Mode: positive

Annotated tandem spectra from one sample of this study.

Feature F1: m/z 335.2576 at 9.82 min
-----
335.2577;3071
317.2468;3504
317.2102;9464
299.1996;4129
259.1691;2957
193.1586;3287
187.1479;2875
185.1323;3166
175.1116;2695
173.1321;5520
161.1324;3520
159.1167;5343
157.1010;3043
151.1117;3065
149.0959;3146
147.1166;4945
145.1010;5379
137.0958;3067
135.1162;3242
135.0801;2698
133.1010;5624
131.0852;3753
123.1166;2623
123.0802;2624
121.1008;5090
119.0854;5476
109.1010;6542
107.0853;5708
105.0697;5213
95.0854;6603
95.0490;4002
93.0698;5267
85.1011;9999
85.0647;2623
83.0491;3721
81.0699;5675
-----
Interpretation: Ion formula C21H35O3+; adduct and structure open. Confidence 1.00.
Peak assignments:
- 81.0699 = C6H9+
- 83.0491 = C5H7O+
- 85.0647 = C5H9O+
- 85.1011 = C6H13+
- 93.0698 = C7H9+
- 95.0490 = C6H7O+
- 95.0854 = C7H11+
- 105.0697 = C8H9+
- 107.0853 = C8H11+
- 109.1010 = C8H13+
- 119.0854 = C9H11+
- 123.0802 = C8H11O+
- 123.1166 = C9H15+
- 131.0852 = C10H11+
- 135.0801 = C9H11O+
- 135.1162 = C10H15+
- 137.0958 = C9H13O+ (loss of C12H22O2)
- 147.1166 = C11H15+ (loss of C10H20O3)
- 149.0959 = C10H13O+ (loss of C11H22O2)
- 151.1117 = C10H15O+ (loss of C11H20O2)
- 157.1010 = C12H13+ (loss of C9H22O3)
- 159.1167 = C12H15+ (loss of C9H20O3)
- 161.1324 = C12H17+ (loss of C9H18O3)
- 173.1321 = C13H17+ (loss of C8H18O3)
- 175.1116 = C12H15O+ (loss of C9H20O2)
- 187.1479 = C14H19+ (loss of C7H16O3)
- 193.1586 = C13H21O+ (loss of C8H14O2)
- 317.2468 = C21H33O2+ (loss of H2O)
- 335.2577 = precursor

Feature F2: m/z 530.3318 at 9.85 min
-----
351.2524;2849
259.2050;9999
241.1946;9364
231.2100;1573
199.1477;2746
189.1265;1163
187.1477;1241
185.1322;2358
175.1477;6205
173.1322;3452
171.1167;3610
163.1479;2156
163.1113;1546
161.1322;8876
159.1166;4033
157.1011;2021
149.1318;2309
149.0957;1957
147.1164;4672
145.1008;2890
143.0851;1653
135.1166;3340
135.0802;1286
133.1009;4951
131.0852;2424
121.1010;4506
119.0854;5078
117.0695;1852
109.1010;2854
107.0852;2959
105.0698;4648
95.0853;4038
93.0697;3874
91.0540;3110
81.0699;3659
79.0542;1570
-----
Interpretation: Likely formula C27H44O9 ([M+NH4]+, ion C27H48NO9+). Confidence 0.97.
Peak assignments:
- 79.0542 = C6H7+
- 81.0699 = C6H9+
- 91.0540 = C7H7+
- 93.0697 = C7H9+
- 95.0853 = C7H11+
- 105.0698 = C8H9+
- 107.0852 = C8H11+
- 109.1010 = C8H13+
- 117.0695 = C9H9+
- 119.0854 = C9H11+
- 131.0852 = C10H11+
- 135.0802 = C9H11O+
- 135.1166 = C10H15+
- 143.0851 = C11H11+
- 147.1164 = C11H15+
- 149.0957 = C10H13O+
- 149.1318 = C11H17+
- 157.1011 = C12H13+
- 159.1166 = C12H15+
- 161.1322 = C12H17+
- 163.1113 = C11H15O+
- 163.1479 = C12H19+
- 171.1167 = C13H15+
- 173.1322 = C13H17+
- 175.1477 = C13H19+
- 185.1322 = C14H17+
- 187.1477 = C14H19+
- 189.1265 = C13H17O+
- 199.1477 = C15H19+
- 231.2100 = C17H27+
- 241.1946 = C18H25+
- 259.2050 = C18H27O+
- 351.2524 = C21H35O4+ (loss of C6H13NO5)

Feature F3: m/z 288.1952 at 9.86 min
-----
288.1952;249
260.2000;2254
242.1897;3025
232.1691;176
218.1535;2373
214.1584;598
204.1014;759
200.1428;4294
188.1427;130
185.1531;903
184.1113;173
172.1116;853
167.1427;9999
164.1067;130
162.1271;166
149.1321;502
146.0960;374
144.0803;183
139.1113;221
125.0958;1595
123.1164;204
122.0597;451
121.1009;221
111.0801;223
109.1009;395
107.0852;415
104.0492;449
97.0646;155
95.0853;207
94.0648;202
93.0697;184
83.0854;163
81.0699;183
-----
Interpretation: Ion formula C18H26NO2+; adduct and structure open. Confidence 0.99.
Peak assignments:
- 104.0492 = C7H6N+ (loss of C11H20O2)
- 107.0852 = C8H11+ (loss of C10H15NO2)
- 122.0597 = C7H8NO+ (loss of C11H18O)
- 125.0958 = C8H13O+ (loss of C10H13NO)
- 149.1321 = C11H17+ (loss of C7H9NO2)
- 167.1427 = C11H19O+ (loss of C7H7NO)
- 172.1116 = C12H14N+ (loss of C6H12O2)
- 185.1531 = C11H21O2+ (loss of C7H5N)
- 200.1428 = C14H18N+ (loss of C4H8O2)
- 204.1014 = C12H14NO2+ (loss of C6H12)
- 214.1584 = C15H20N+ (loss of C3H6O2)
- 218.1535 = C14H20NO+ (loss of C4H6O)
- 242.1897 = C17H24N+ (loss of CH2O2)
- 260.2000 = C17H26NO+ (loss of CO)
- 288.1952 = precursor

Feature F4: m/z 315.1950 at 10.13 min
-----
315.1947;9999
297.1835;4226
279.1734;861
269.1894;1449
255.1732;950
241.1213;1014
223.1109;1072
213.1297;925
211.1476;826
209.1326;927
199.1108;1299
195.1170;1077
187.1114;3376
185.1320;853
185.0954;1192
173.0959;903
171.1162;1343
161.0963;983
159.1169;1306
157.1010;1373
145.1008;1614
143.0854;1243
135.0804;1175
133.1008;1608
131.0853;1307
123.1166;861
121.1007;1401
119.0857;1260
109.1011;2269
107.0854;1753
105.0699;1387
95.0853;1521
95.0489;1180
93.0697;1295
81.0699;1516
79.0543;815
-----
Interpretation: Ion formula C20H27O3+; adduct and structure open. Likely class: Prenol lipids. Confidence 1.00.
Peak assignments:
- 79.0543 = C6H7+
- 81.0699 = C6H9+
- 93.0697 = C7H9+
- 95.0489 = C6H7O+
- 95.0853 = C7H11+
- 105.0699 = C8H9+
- 107.0854 = C8H11+
- 109.1011 = C8H13+
- 119.0857 = C9H11+ (loss of C11H16O3)
- 123.1166 = C9H15+ (loss of C11H12O3)
- 131.0853 = C10H11+ (loss of C10H16O3)
- 135.0804 = C9H11O+ (loss of C11H16O2)
- 143.0854 = C11H11+ (loss of C9H16O3)
- 157.1010 = C12H13+ (loss of C8H14O3)
- 159.1169 = C12H15+ (loss of C8H12O3)
- 161.0963 = C11H13O+ (loss of C9H14O2)
- 171.1162 = C13H15+ (loss of C7H12O3)
- 173.0959 = C12H13O+ (loss of C8H14O2)
- 185.0954 = C13H13O+ (loss of C7H14O2)
- 185.1320 = C14H17+ (loss of C6H10O3)
- 187.1114 = C13H15O+ (loss of C7H12O2)
- 195.1170 = C15H15+ (loss of C5H12O3)
- 199.1108 = C14H15O+ (loss of C6H12O2)
- 209.1326 = C16H17+ (loss of C4H10O3)
- 211.1476 = C16H19+ (loss of C4H8O3)
- 241.1213 = C16H17O2+ (loss of C4H10O)
- 255.1732 = C18H23O+ (loss of C2H4O2)
- 269.1894 = C19H25O+ (loss of CH2O2)
- 279.1734 = C20H23O+ (loss of 2 H2O)
- 297.1835 = C20H25O2+ (loss of H2O)
- 315.1947 = precursor

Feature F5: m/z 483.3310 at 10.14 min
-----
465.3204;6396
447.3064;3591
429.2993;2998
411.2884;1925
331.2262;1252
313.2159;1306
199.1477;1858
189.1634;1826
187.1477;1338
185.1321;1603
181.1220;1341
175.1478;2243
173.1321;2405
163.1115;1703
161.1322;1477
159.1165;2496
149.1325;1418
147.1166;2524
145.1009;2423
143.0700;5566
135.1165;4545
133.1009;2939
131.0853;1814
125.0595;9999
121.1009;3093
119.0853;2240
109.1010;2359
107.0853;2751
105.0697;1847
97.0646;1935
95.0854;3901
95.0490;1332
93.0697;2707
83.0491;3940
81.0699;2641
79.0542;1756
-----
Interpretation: Ion formula C27H47O7+; adduct and structure open. Confidence 0.99.
Peak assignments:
- 79.0542 = C6H7+
- 81.0699 = C6H9+
- 83.0491 = C5H7O+
- 93.0697 = C7H9+
- 95.0490 = C6H7O+
- 95.0854 = C7H11+
- 97.0646 = C6H9O+
- 105.0697 = C8H9+
- 107.0853 = C8H11+
- 109.1010 = C8H13+
- 119.0853 = C9H11+
- 125.0595 = C7H9O2+
- 131.0853 = C10H11+
- 135.1165 = C10H15+
- 143.0700 = C7H11O3+
- 147.1166 = C11H15+
- 149.1325 = C11H17+
- 159.1165 = C12H15+
- 161.1322 = C12H17+
- 163.1115 = C11H15O+
- 173.1321 = C13H17+
- 175.1478 = C13H19+
- 181.1220 = C11H17O2+
- 185.1321 = C14H17+
- 187.1477 = C14H19+
- 189.1634 = C14H21+
- 199.1477 = C15H19+
- 411.2884 = C27H39O3+ (loss of H8O4)
- 429.2993 = C27H41O4+ (loss of 3 H2O)
- 465.3204 = C27H45O6+ (loss of H2O)

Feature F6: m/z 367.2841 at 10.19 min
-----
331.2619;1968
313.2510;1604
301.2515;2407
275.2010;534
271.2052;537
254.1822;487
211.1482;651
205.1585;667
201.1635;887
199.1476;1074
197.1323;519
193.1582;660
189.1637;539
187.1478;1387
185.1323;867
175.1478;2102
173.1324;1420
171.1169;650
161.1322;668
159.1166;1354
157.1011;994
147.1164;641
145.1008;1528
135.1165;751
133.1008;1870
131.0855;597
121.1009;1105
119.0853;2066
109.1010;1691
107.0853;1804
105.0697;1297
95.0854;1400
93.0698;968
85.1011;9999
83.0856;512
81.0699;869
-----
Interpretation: Ion formula C22H39O4+; adduct and structure open. Confidence 1.00.
Peak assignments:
- 81.0699 = C6H9+
- 83.0856 = C6H11+
- 85.1011 = C6H13+
- 93.0698 = C7H9+
- 95.0854 = C7H11+
- 105.0697 = C8H9+
- 107.0853 = C8H11+
- 109.1010 = C8H13+
- 119.0853 = C9H11+
- 131.0855 = C10H11+
- 135.1165 = C10H15+
- 147.1164 = C11H15+
- 157.1011 = C12H13+
- 159.1166 = C12H15+
- 161.1322 = C12H17+
- 171.1169 = C13H15+ (loss of C9H24O4)
- 173.1324 = C13H17+ (loss of C9H22O4)
- 175.1478 = C13H19+ (loss of C9H20O4)
- 185.1323 = C14H17+ (loss of C8H22O4)
- 187.1478 = C14H19+ (loss of C8H20O4)
- 189.1637 = C14H21+ (loss of C8H18O4)
- 193.1582 = C13H21O+ (loss of C9H18O3)
- 197.1323 = C15H17+ (loss of C7H22O4)
- 199.1476 = C15H19+ (loss of C7H20O4)
- 201.1635 = C15H21+ (loss of C7H18O4)
- 205.1585 = C14H21O+ (loss of C8H18O3)
- 271.2052 = C19H27O+ (loss of C3H12O3)
- 301.2515 = C21H33O+ (loss of CH6O3)
- 313.2510 = C22H33O+ (loss of 3 H2O)
- 331.2619 = C22H35O2+ (loss of 2 H2O)

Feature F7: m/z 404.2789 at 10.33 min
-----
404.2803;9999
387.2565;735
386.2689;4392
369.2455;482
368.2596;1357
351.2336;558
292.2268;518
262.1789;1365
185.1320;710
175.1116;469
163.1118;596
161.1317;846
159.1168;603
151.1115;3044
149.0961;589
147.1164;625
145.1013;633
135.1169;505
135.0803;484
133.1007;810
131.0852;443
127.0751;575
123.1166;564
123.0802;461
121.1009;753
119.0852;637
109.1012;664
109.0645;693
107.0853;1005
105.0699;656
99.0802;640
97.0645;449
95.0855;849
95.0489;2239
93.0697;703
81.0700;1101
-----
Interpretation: Ion formula C24H38NO4+; adduct and structure open. Confidence 0.99.
Peak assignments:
- 81.0700 = C6H9+
- 93.0697 = C7H9+
- 95.0489 = C6H7O+
- 95.0855 = C7H11+
- 97.0645 = C6H9O+
- 99.0802 = C6H11O+
- 105.0699 = C8H9+
- 107.0853 = C8H11+
- 109.0645 = C7H9O+
- 109.1012 = C8H13+
- 119.0852 = C9H11+
- 123.0802 = C8H11O+
- 123.1166 = C9H15+
- 127.0751 = C7H11O2+
- 131.0852 = C10H11+
- 135.0803 = C9H11O+
- 135.1169 = C10H15+
- 147.1164 = C11H15+
- 149.0961 = C10H13O+
- 151.1115 = C10H15O+
- 159.1168 = C12H15+
- 161.1317 = C12H17+
- 163.1118 = C11H15O+
- 175.1116 = C12H15O+
- 185.1320 = C14H17+
- 262.1789 = C16H24NO2+ (loss of C8H14O2)
- 292.2268 = C18H30NO2+ (loss of C6H8O2)
- 386.2689 = C24H36NO3+ (loss of H2O)
- 404.2803 = precursor

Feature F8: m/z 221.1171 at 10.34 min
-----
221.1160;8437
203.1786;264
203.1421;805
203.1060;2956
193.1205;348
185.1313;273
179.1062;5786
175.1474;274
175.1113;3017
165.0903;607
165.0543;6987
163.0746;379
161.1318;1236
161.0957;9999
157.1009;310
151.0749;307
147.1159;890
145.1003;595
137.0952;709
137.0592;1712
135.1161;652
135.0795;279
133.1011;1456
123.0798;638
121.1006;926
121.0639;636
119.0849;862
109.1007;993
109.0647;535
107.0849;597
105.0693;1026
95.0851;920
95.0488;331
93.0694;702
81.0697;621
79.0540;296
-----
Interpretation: Ion formula C13H17O3+; adduct and structure open. Confidence 1.00.
Peak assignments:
- 81.0697 = C6H9+ (loss of C7H8O3)
- 93.0694 = C7H9+ (loss of C6H8O3)
- 95.0851 = C7H11+ (loss of C6H6O3)
- 105.0693 = C8H9+ (loss of C5H8O3)
- 107.0849 = C8H11+ (loss of C5H6O3)
- 109.0647 = C7H9O+ (loss of C6H8O2)
- 109.1007 = C8H13+ (loss of C5H4O3)
- 119.0849 = C9H11+ (loss of C4H6O3)
- 121.0639 = C8H9O+ (loss of C5H8O2)
- 123.0798 = C8H11O+ (loss of C5H6O2)
- 135.1161 = C10H15+ (loss of C3H2O3)
- 137.0592 = C8H9O2+ (loss of C5H8O)
- 137.0952 = C9H13O+ (loss of C4H4O2)
- 147.1159 = C11H15+ (loss of C2H2O3)
- 161.0957 = C11H13O+ (loss of C2H4O2)
- 165.0543 = C9H9O3+ (loss of C4H8)
- 165.0903 = C10H13O2+ (loss of C3H4O)
- 175.1113 = C12H15O+ (loss of CH2O2)
- 179.1062 = C11H15O2+ (loss of C2H2O)
- 203.1060 = C13H15O2+ (loss of H2O)
- 221.1160 = precursor

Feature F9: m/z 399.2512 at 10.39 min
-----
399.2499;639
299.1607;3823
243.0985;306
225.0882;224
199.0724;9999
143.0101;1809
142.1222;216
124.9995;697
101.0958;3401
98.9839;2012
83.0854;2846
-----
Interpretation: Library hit: Tri(butoxyethyl)phosphate; C18H39O7P; [M+H]+; CCCCOCCOP(=O)(OCCOCCCC)OCCOCCCC. Class: Organic acids and derivatives > Organic phosphoric acids and derivatives.
Peak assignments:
- 83.0854 = C6H11+
- 98.9839 = H4O4P+
- 101.0958 = C6H13O+
- 124.9995 = C2H6O4P+
- 143.0101 = C2H8O5P+
- 199.0724 = C6H16O5P+
- 225.0882 = C8H18O5P+ (loss of C10H22O2)
- 243.0985 = C8H20O6P+ (loss of C10H20O)
- 299.1607 = C12H28O6P+ (loss of C6H12O)
- 399.2499 = precursor

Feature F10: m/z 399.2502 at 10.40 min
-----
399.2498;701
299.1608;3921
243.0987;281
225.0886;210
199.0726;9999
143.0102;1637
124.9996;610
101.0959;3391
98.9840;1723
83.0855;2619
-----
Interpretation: [M+H]+ of Tri(butoxyethyl)phosphate (C18H39O7P); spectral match. CCCCOCCOP(=O)(OCCOCCCC)OCCOCCCC. (Organic phosphoric acids and derivatives).
Peak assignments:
- 83.0855 = C6H11+
- 98.9840 = H4O4P+
- 101.0959 = C6H13O+
- 124.9996 = C2H6O4P+
- 143.0102 = C2H8O5P+
- 199.0726 = C6H16O5P+
- 225.0886 = C8H18O5P+ (loss of C10H22O2)
- 243.0987 = C8H20O6P+ (loss of C10H20O)
- 299.1608 = C12H28O6P+ (loss of C6H12O)
- 399.2498 = precursor

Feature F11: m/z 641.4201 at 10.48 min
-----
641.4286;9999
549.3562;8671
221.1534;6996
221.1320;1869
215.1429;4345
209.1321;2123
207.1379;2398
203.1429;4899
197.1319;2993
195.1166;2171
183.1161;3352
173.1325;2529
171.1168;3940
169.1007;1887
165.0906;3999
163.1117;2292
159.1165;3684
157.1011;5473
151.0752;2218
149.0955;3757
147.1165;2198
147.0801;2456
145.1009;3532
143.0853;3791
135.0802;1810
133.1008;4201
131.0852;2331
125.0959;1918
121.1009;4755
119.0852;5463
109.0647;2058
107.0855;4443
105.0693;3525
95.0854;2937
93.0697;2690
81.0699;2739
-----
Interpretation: Not annotated.

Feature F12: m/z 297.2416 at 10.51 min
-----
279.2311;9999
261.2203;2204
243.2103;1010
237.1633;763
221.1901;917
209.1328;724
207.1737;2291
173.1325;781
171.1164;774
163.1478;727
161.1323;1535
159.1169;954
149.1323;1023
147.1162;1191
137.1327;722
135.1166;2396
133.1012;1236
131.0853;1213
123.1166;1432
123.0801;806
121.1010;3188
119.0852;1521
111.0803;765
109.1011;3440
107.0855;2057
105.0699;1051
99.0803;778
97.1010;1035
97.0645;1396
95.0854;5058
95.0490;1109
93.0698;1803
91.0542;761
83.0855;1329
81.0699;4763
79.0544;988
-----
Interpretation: Ion formula C18H33O3+; adduct and structure open. Confidence 1.00.
Peak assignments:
- 79.0544 = C6H7+
- 81.0699 = C6H9+
- 83.0855 = C6H11+
- 91.0542 = C7H7+
- 93.0698 = C7H9+
- 95.0490 = C6H7O+
- 95.0854 = C7H11+
- 97.0645 = C6H9O+
- 97.1010 = C7H13+
- 99.0803 = C6H11O+ (loss of C12H22O2)
- 105.0699 = C8H9+ (loss of C10H24O3)
- 107.0855 = C8H11+ (loss of C10H22O3)
- 109.1011 = C8H13+ (loss of C10H20O3)
- 111.0803 = C7H11O+ (loss of C11H22O2)
- 119.0852 = C9H11+ (loss of C9H22O3)
- 123.0801 = C8H11O+ (loss of C10H22O2)
- 123.1166 = C9H15+ (loss of C9H18O3)
- 131.0853 = C10H11+ (loss of C8H22O3)
- 135.1166 = C10H15+ (loss of C8H18O3)
- 137.1327 = C10H17+ (loss of C8H16O3)
- 147.1162 = C11H15+ (loss of C7H18O3)
- 149.1323 = C11H17+ (loss of C7H16O3)
- 159.1169 = C12H15+ (loss of C6H18O3)
- 161.1323 = C12H17+ (loss of C6H16O3)
- 163.1478 = C12H19+ (loss of C6H14O3)
- 207.1737 = C14H23O+ (loss of C4H10O2)
- 221.1901 = C15H25O+ (loss of C3H8O2)
- 243.2103 = C18H27+ (loss of 3 H2O)
- 261.2203 = C18H29O+ (loss of 2 H2O)
- 279.2311 = C18H31O2+ (loss of H2O)

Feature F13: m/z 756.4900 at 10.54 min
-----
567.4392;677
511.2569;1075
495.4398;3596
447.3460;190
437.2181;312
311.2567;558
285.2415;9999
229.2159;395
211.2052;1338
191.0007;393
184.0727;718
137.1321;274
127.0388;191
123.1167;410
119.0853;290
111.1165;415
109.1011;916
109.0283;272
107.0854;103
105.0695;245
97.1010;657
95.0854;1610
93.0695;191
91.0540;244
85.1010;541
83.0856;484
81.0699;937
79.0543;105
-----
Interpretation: Level 3: SQDG 14:0_14:0 | C37H70O12S | [M+NH4]+.
Peak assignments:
- 81.0699 = C6H9+
- 83.0856 = C6H11+
- 85.1010 = C6H13+
- 95.0854 = C7H11+
- 97.1010 = C7H13+
- 109.1011 = C8H13+
- 111.1165 = C8H15+
- 123.1167 = C9H15+
- 211.2052 = C14H27O+
- 285.2415 = C17H33O3+
- 311.2567 = C19H35O3+
- 495.4398 = C31H59O4+
- 511.2569 = C23H43O10S+

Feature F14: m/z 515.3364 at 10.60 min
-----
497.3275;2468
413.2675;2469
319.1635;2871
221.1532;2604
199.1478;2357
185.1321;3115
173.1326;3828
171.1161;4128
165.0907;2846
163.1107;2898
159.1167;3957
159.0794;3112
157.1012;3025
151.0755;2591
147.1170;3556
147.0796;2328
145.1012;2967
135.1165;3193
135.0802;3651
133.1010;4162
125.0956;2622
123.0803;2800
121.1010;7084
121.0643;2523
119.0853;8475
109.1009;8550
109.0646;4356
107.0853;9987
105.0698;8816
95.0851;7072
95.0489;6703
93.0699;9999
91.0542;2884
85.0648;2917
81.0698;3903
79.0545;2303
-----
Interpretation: Likely formula C31H46O6 ([M+H]+, ion C31H47O6+). Confidence 0.73.
Peak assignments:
- 79.0545 = C6H7+
- 81.0698 = C6H9+
- 85.0648 = C5H9O+
- 91.0542 = C7H7+
- 93.0699 = C7H9+
- 95.0489 = C6H7O+
- 95.0851 = C7H11+
- 105.0698 = C8H9+
- 107.0853 = C8H11+
- 109.0646 = C7H9O+
- 109.1009 = C8H13+
- 119.0853 = C9H11+
- 121.0643 = C8H9O+
- 123.0803 = C8H11O+
- 125.0956 = C8H13O+
- 135.0802 = C9H11O+
- 135.1165 = C10H15+
- 147.0796 = C10H11O+
- 147.1170 = C11H15+
- 151.0755 = C9H11O2+
- 157.1012 = C12H13+
- 159.0794 = C11H11O+
- 159.1167 = C12H15+
- 163.1107 = C11H15O+
- 165.0907 = C10H13O2+
- 171.1161 = C13H15+
- 173.1326 = C13H17+
- 185.1321 = C14H17+
- 199.1478 = C15H19+
- 221.1532 = C14H21O2+
- 413.2675 = C26H37O4+ (loss of C5H10O2)
Candidates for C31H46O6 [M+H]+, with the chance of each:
- Globostellatic acid D, G, COC(C=CC(C)=CC=CC(C)=C1C(=O)CC2C1(C)CCC1C2(C)CCC(O)C1(C)C(=O)O)C(C)(C)O 43%
- other 57%

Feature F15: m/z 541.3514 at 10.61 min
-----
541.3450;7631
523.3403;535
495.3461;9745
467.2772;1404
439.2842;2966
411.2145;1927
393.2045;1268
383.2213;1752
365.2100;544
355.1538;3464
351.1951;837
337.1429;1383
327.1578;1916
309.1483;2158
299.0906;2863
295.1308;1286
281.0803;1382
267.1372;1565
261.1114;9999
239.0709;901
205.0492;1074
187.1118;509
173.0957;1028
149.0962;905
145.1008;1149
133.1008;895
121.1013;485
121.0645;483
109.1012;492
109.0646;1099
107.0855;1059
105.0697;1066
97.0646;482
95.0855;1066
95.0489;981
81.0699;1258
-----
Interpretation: Not annotated.

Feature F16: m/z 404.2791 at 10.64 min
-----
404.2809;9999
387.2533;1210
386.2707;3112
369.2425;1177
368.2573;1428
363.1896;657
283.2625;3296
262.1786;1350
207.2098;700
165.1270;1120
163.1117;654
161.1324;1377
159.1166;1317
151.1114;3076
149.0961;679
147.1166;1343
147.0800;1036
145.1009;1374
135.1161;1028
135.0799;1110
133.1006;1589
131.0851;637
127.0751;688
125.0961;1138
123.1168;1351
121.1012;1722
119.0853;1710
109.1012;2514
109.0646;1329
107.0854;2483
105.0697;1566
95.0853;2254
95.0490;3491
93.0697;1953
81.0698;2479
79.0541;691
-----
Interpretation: Ion formula C24H38NO4+; adduct and structure open. Confidence 0.99.
Peak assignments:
- 79.0541 = C6H7+
- 81.0698 = C6H9+
- 93.0697 = C7H9+
- 95.0490 = C6H7O+
- 95.0853 = C7H11+
- 105.0697 = C8H9+
- 107.0854 = C8H11+
- 109.0646 = C7H9O+
- 109.1012 = C8H13+
- 119.0853 = C9H11+
- 123.1168 = C9H15+
- 125.0961 = C8H13O+
- 127.0751 = C7H11O2+
- 131.0851 = C10H11+
- 135.0799 = C9H11O+
- 135.1161 = C10H15+
- 147.0800 = C10H11O+
- 147.1166 = C11H15+
- 149.0961 = C10H13O+
- 151.1114 = C10H15O+
- 159.1166 = C12H15+
- 161.1324 = C12H17+
- 163.1117 = C11H15O+
- 165.1270 = C11H17O+
- 207.2098 = C15H27+ (loss of C9H11NO4)
- 262.1786 = C16H24NO2+ (loss of C8H14O2)
- 283.2625 = C18H35O2+ (loss of C6H3NO2)
- 368.2573 = C24H34NO2+ (loss of 2 H2O)
- 369.2425 = C24H33O3+ (loss of H2O + NH3)
- 387.2533 = C24H35O4+ (loss of NH3)
- 404.2809 = precursor

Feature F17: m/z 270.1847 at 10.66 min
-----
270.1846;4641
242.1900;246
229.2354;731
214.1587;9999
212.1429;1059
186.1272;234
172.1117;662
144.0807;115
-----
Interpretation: Likely formula C18H23NO ([M+H]+, ion C18H24NO+). Likely class: Indoles and derivatives. Confidence 0.88.
Peak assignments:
- 172.1117 = C12H14N+ (loss of C6H10O)
- 212.1429 = C15H18N+ (loss of C3H6O)
- 214.1587 = C15H20N+ (loss of C3H4O)
- 270.1846 = precursor

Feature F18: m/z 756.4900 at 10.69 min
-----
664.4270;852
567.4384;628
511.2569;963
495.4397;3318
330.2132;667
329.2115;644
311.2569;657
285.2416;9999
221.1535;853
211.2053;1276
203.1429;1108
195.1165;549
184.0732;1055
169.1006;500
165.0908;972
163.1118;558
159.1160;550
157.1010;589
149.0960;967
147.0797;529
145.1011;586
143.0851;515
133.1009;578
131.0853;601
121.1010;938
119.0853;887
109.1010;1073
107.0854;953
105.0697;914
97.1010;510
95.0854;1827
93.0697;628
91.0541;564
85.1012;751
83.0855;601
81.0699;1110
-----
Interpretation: Level 3: SQDG 14:0_14:0 | C37H70O12S | [M+NH4]+.
Peak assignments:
- 81.0699 = C6H9+
- 83.0855 = C6H11+
- 85.1012 = C6H13+
- 91.0541 = C7H7+
- 93.0697 = C7H9+
- 95.0854 = C7H11+
- 97.1010 = C7H13+
- 105.0697 = C8H9+
- 107.0854 = C8H11+
- 109.1010 = C8H13+
- 119.0853 = C9H11+
- 131.0853 = C10H11+
- 143.0851 = C11H11+
- 147.0797 = C10H11O+
- 149.0960 = C10H13O+
- 157.1010 = C12H13+
- 159.1160 = C12H15+
- 163.1118 = C11H15O+
- 165.0908 = C10H13O2+
- 169.1006 = C13H13+
- 195.1165 = C15H15+
- 203.1429 = C14H19O+
- 211.2053 = C14H27O+
- 221.1535 = C14H21O2+
- 285.2416 = C17H33O3+
- 311.2569 = C19H35O3+
- 495.4397 = C31H59O4+
- 511.2569 = C23H43O10S+
- 664.4270 = C33H62NO12+ (loss of C4H12S)
